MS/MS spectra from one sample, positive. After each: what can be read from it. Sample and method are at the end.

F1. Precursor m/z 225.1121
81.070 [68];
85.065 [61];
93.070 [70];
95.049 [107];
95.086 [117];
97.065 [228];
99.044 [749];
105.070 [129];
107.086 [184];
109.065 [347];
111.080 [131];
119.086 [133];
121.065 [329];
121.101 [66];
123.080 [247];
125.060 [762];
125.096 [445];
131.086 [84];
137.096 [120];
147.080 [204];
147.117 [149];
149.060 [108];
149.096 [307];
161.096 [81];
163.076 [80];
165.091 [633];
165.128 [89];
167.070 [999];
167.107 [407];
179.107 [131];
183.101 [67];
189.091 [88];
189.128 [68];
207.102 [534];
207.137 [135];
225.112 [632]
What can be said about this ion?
The ion is C12H17O4+. Retention 4.1 min.
Peak formulas, by exact mass: 81.070: C6H9+; 85.065: C5H9O+; 93.070: C7H9+; 95.049: C6H7O+; 95.086: C7H11+; 97.065: C6H9O+; 99.044: C5H7O2+; 105.070: C8H9+; 107.086: C8H11+; 109.065: C7H9O+; 111.080: C7H11O+; 119.086: C9H11+; 121.065: C8H9O+; 125.060: C7H9O2+; 125.096: C8H13O+; 131.086: C10H11+; 137.096: C9H13O+; 147.080: C10H11O+; 147.117: C11H15+; 149.060: C9H9O2+; 149.096: C10H13O+; 161.096: C11H13O+; 163.076: C10H11O2+; 165.091: C10H13O2+; 167.070: C9H11O3+; 167.107: C10H15O2+; 179.107: C11H15O2+; 183.101: C10H15O3+; 189.091: C12H13O2+; 207.102: C12H15O3+; 225.112: precursor

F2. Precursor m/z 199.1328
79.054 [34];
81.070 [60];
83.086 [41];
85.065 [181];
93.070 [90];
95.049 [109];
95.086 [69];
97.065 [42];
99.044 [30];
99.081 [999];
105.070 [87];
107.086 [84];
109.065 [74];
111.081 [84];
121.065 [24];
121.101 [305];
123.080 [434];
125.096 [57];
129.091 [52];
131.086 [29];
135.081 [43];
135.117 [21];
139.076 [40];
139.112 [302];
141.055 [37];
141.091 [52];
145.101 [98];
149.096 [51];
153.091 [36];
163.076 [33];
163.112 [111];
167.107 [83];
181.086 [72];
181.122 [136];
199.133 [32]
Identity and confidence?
C11H19O3+; most likely C11H18O3 as [M+H]+. No structure assigned. Retention 4.1 min.
Peak formulas, by exact mass: 81.070: C6H9+; 83.086: C6H11+; 85.065: C5H9O+; 93.070: C7H9+; 95.049: C6H7O+; 95.086: C7H11+; 97.065: C6H9O+; 99.081: C6H11O+; 105.070: C8H9+; 107.086: C8H11+; 109.065: C7H9O+; 111.081: C7H11O+; 125.096: C8H13O+; 129.091: C7H13O2+; 135.081: C9H11O+; 139.112: C9H15O+; 141.091: C8H13O2+; 145.101: C11H13+; 149.096: C10H13O+; 163.112: C11H15O+; 167.107: C10H15O2+; 181.122: C11H17O2+; 199.133: precursor

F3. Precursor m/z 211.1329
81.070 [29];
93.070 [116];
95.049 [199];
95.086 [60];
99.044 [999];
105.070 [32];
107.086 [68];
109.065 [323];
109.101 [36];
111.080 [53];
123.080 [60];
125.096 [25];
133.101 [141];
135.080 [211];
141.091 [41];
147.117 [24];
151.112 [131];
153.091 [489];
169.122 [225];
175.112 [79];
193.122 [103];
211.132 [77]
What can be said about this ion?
The ion is C12H19O3+. Retention 4.1 min.
Peak formulas, by exact mass: 93.070: C7H9+; 95.049: C6H7O+; 95.086: C7H11+; 99.044: C5H7O2+; 107.086: C8H11+; 109.065: C7H9O+; 111.080: C7H11O+; 133.101: C10H13+; 135.080: C9H11O+; 141.091: C8H13O2+; 151.112: C10H15O+; 153.091: C9H13O2+; 169.122: C10H17O2+; 175.112: C12H15O+; 193.122: C12H17O2+; 211.132: precursor

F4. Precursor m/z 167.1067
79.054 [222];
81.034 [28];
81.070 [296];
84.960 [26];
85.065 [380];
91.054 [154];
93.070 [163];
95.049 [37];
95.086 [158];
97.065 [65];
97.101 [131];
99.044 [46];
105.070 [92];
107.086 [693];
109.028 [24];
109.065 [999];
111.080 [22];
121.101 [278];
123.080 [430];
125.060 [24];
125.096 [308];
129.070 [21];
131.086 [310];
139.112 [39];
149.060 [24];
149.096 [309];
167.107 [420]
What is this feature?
The ion is C10H15O2+. Retention 4.1 min.
Peak formulas, by exact mass: 79.054: C6H7+; 81.070: C6H9+; 85.065: C5H9O+; 91.054: C7H7+; 93.070: C7H9+; 95.086: C7H11+; 97.065: C6H9O+; 97.101: C7H13+; 99.044: C5H7O2+; 105.070: C8H9+; 107.086: C8H11+; 109.065: C7H9O+; 125.096: C8H13O+; 131.086: C10H11+; 149.096: C10H13O+; 167.107: precursor

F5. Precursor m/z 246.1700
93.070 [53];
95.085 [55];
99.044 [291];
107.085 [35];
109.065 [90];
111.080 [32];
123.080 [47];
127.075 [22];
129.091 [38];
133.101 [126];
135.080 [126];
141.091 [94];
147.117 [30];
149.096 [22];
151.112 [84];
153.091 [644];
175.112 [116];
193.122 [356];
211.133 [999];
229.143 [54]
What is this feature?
C12H24NO4+; most likely C12H20O4 as [M+NH4]+. No structure assigned. Retention 4.1 min.
Peak formulas, by exact mass: 93.070: C7H9+; 95.085: C7H11+; 99.044: C5H7O2+; 109.065: C7H9O+; 133.101: C10H13+; 135.080: C9H11O+; 141.091: C8H13O2+; 151.112: C10H15O+; 153.091: C9H13O2+; 175.112: C12H15O+; 193.122: C12H17O2+; 211.133: C12H19O3+; 229.143: C12H21O4+

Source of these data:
Source given for the study: environmental samples
Mass spectrometer: Q Exactive
Study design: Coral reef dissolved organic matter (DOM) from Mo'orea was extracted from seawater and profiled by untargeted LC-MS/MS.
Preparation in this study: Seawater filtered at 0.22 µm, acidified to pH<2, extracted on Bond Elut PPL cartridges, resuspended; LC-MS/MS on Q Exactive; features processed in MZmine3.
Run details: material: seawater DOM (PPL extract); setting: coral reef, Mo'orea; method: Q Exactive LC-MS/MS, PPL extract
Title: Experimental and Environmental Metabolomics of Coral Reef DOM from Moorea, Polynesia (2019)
